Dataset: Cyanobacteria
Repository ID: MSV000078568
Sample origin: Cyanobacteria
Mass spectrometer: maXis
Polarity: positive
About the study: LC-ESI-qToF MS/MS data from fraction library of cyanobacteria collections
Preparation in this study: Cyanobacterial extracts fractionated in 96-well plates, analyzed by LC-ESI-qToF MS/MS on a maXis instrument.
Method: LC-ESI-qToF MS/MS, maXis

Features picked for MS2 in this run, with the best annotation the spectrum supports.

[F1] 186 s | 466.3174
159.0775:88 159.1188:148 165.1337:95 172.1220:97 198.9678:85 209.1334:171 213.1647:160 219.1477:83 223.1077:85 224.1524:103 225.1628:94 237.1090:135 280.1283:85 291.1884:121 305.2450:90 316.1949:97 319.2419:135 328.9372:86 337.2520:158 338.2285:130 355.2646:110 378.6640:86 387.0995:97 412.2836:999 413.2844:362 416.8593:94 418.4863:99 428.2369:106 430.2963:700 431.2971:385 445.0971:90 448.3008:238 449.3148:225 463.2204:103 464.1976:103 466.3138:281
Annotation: Composition C26H44NO6+; not identified further. Likely class: Steroids and steroid derivatives.
Peaks:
m/z 209.1334 C16H17+
m/z 213.1647 C16H21+
m/z 225.1628 C17H21+
m/z 305.2450 C20H33O2+
m/z 319.2419 C24H31+
m/z 337.2520 C24H33O+
m/z 338.2285 C19H32NO4+
m/z 355.2646 C24H35O2+
m/z 412.2836 C26H38NO3+ loss of 3 H2O
m/z 430.2963 C26H40NO4+ loss of 2 H2O
m/z 448.3008 C26H42NO5+ loss of H2O
m/z 466.3138 C26H44NO6+ (precursor)

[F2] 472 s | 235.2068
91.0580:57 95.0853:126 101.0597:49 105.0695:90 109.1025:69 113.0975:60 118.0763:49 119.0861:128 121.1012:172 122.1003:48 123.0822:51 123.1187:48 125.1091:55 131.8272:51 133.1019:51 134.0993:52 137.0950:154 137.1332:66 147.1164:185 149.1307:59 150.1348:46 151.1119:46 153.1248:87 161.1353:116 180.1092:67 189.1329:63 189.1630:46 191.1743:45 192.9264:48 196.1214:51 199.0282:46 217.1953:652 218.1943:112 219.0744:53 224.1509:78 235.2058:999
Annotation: Composition C16H27O+; not identified further.
Peaks:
m/z 95.0853 C7H11+
m/z 105.0695 C8H9+
m/z 109.1025 C8H13+
m/z 113.0975 C7H13O+
m/z 119.0861 C9H11+
m/z 121.1012 C9H13+
m/z 123.0822 C8H11O+
m/z 133.1019 C10H13+
m/z 137.0950 C9H13O+ loss of C7H14
m/z 137.1332 C10H17+ loss of C6H10O
m/z 147.1164 C11H15+ loss of C5H12O
m/z 149.1307 C11H17+ loss of C5H10O
m/z 151.1119 C10H15O+ loss of C6H12
m/z 189.1630 C14H21+ loss of C2H6O
m/z 217.1953 C16H25+ loss of H2O
m/z 235.2058 C16H27O+ (precursor)

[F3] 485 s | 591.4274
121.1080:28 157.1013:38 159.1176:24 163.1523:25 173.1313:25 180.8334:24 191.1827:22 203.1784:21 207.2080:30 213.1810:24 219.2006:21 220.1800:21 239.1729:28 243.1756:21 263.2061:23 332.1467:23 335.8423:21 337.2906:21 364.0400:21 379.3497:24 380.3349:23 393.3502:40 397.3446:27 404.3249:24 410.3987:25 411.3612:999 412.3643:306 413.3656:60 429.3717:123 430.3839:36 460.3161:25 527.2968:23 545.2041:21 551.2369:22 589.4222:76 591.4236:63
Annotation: C35H59O7+; most likely C35H58O7 as [M+H]+. No structure assigned.
Candidates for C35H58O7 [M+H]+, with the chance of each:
CCC(CCC(C)C1CCC2C3C(=O)C=C4CC(OC5OC(CO)C(O)C(O)C5O)CCC4(C)C3CCC12C)C(C)C: 47%
something else: 53%
Peaks:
m/z 411.3612 C29H47O+
m/z 429.3717 C29H49O2+
m/z 591.4236 C35H59O7+ (precursor)

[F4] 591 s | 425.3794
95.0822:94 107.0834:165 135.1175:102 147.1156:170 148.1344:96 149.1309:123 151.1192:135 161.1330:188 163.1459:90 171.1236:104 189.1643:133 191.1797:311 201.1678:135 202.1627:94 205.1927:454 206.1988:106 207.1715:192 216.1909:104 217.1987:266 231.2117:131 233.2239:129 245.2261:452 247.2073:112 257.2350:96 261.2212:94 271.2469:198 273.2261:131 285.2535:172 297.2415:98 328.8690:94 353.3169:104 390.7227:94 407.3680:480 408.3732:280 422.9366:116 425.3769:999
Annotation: Composition C30H49O+; not identified further.
Peaks:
m/z 135.1175 C10H15+
m/z 147.1156 C11H15+
m/z 149.1309 C11H17+
m/z 161.1330 C12H17+
m/z 189.1643 C14H21+
m/z 191.1797 C14H23+
m/z 205.1927 C15H25+
m/z 231.2117 C17H27+
m/z 233.2239 C17H29+
m/z 245.2261 C18H29+
m/z 247.2073 C17H27O+
m/z 261.2212 C18H29O+
m/z 353.3169 C26H41+ loss of C4H8O
m/z 407.3680 C30H47+ loss of H2O
m/z 425.3769 C30H49O+ (precursor)
